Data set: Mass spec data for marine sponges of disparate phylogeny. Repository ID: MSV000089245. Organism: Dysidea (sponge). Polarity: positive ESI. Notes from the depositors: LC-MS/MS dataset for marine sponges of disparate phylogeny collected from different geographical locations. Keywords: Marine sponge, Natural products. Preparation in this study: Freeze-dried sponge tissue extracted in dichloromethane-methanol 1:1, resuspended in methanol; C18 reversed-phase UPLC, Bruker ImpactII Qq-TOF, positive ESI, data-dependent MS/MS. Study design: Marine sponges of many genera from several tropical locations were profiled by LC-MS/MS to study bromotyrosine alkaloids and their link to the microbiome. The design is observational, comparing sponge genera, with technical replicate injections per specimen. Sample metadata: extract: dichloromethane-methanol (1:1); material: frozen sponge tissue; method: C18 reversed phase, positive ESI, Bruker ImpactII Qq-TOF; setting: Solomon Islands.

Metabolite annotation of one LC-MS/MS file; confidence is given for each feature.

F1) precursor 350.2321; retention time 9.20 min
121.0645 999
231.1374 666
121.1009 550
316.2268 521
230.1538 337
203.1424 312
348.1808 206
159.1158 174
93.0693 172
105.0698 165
Ion formula C20H32NO4+; adduct and structure open.
Annotated peaks: 231.1374 C15H19O2+ (C5H13NO2 lost); 230.1538 C15H20NO+ (C5H12O3 lost); 203.1424 C14H19O+ (C6H13NO3 lost); 159.1158 C12H15+ (C8H17NO4 lost); 121.0645 C8H9O+; 105.0698 C8H9+; 93.0693 C7H9+

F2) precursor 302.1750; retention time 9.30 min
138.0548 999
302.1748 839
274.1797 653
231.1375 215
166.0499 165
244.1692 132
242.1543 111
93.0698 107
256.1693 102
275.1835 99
Ion formula C18H24NO3+; adduct and structure open.
Annotated peaks: 302.1748 precursor; 274.1797 C17H24NO2+ (CO lost); 256.1693 C17H22NO+ (CH2O2 lost); 244.1692 C16H22NO+ (C2H2O2 lost); 242.1543 C16H20NO+ (C2H4O2 lost); 231.1375 C15H19O2+ (C3H5NO lost); 166.0499 C8H8NO3+ (C10H16 lost); 138.0548 C7H8NO2+ (C11H16O lost); 93.0698 C7H9+

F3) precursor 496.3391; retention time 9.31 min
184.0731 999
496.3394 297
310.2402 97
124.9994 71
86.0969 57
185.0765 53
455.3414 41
lysophosphatidylcholine; LPC 16:0; C24H50NO7P; [M+H]+. Branching and the place of the chain on the backbone are not determined.
Annotated peaks: 184.0731 C5H15NO4P+; 124.9994 C2H6O4P+; 86.0969 C5H12N+
